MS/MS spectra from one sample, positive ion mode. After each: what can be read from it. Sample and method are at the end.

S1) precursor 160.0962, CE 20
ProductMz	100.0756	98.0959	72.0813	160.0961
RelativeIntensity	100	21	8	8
label	C5H10NO+ (C2H4O2 lost)	C6H12N+ (CH2O3 lost)	C4H10N+ (C3H4O3 lost)	precursor
Result: Ion C7H14NO3+, likely [M+H]+ of C7H13NO3; structure open. tR 297 s.
Chance of each structure for C7H13NO3 [M+H]+: C2:0 N-Acyl 5-aminovaleric acid, CC(=O)NCCCCC(=O)O 13%; something else 87%

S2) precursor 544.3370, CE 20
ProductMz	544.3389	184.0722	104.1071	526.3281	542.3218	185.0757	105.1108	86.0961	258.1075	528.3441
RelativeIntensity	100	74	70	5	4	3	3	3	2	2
label	precursor	-	C5H14NO+	C26H50NNaO6P+ (H2O lost)	-	-	-	-	-	-
Result: Composition C26H52NNaO7P+; not identified further. Likely class: Glycerophospholipids. Another ion of the same compound would help confirm this. tR 265 s.

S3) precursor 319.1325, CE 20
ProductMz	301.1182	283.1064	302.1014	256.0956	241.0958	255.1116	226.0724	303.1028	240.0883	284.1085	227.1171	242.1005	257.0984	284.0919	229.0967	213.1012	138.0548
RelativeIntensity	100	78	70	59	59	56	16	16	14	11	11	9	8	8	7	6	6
label	C16H17N2O4+ (H2O lost)	C16H15N2O3+ (2 H2O lost)	C16H16NO5+ (NH3 lost)	C15H14NO3+ (CH5NO2 lost)	C14H13N2O2+ (C2H6O3 lost)	C15H15N2O2+ (CH2O2 + H2O lost)	C10H12NO5+ (C6H7N lost)	-	-	-	C14H15N2O+ (C2H4O4 lost)	-	-	C16H14NO4+ (H2O + NH3 lost)	C13H13N2O2+ (C3H6O3 lost)	C13H13N2O+	C7H8NO2+
Result: Ion C16H19N2O5+, likely [M+H]+ of C16H18N2O5; structure open. tR 326 s.
Chance of each structure for C16H18N2O5 [M+H]+: C=CC1=C(C)C(=O)NC1(O)C=C1NC(=O)C(CCC(=O)O)=C1C 19%; C=CC1=C(C)C(=O)NC1=CC1(O)NC(=O)C(CCC(=O)O)=C1C 8%; C=CC1=C(C)C(O)(C=C2NC(=O)C(CCC(=O)O)=C2C)NC1=O 6%; something else 67%

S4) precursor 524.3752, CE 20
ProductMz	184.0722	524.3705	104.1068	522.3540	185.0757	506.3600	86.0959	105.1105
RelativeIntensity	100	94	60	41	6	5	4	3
label	C5H15NO4P+	precursor	C5H14NO+	-	-	C26H53NO6P+ (H2O lost)	-	-
Result: Composition C26H55NO7P+; not identified further. Likely class: Glycerophospholipids. tR 332 s.

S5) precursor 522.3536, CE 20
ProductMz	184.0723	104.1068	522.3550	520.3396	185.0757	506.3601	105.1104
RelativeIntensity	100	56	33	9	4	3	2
label	C5H15NO4P+	C5H14NO+	precursor	-	-	-	-
Result: Composition C26H53NO7P+; not identified further. Likely class: Glycerophospholipids. tR 270 s.

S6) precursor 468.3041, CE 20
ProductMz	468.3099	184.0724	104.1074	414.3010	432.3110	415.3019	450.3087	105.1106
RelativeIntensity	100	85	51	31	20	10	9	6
label	precursor	C5H15NO4P+	C5H14NO+	C19H45NO6P+ (C3H2O lost)	-	-	-	-
Result: Composition C22H47NO7P+; not identified further. Likely class: Glycerophospholipids. tR 273 s.

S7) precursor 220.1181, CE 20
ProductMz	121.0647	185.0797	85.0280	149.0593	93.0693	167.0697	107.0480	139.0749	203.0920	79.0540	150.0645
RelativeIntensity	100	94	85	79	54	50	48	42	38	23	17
label	C8H9O+ (CH9NO4 lost)	C9H13O4+ (H2O + NH3 lost)	C4H5O2+	C9H9O2+ (H9NO3 lost)	C7H9+	C9H11O3+ (2 H2O + NH3 lost)	C7H7O+	C8H11O2+ (CH7NO3 lost)	C9H15O5+ (NH3 lost)	C6H7+	-
Result: Ion C9H18NO5+, likely [M+NH4]+ of C9H14O5; structure open. tR 294 s.

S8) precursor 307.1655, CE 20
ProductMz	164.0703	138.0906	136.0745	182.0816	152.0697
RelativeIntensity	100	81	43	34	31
label	C9H10NO2+	C8H12NO+	C8H10NO+	C9H12NO3+	C8H10NO2+
Result: Composition C16H23N2O4+; not identified further. tR 333 s.

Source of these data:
Sample origin: Homo sapiens
MS platform: Bruker Impact II QqTOF
Preparation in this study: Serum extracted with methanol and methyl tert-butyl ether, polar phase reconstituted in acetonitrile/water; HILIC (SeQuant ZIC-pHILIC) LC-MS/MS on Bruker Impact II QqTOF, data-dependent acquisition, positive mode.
Method: HILIC; SeQuant ZIC-pHILIC Column; Bruker Impact II QqTOF
Clinical group: decompensated NAFLD-related cirrhosis
Material: serum
Sample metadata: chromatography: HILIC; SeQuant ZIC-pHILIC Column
Dataset: Cirrhosis-related metabolomics study
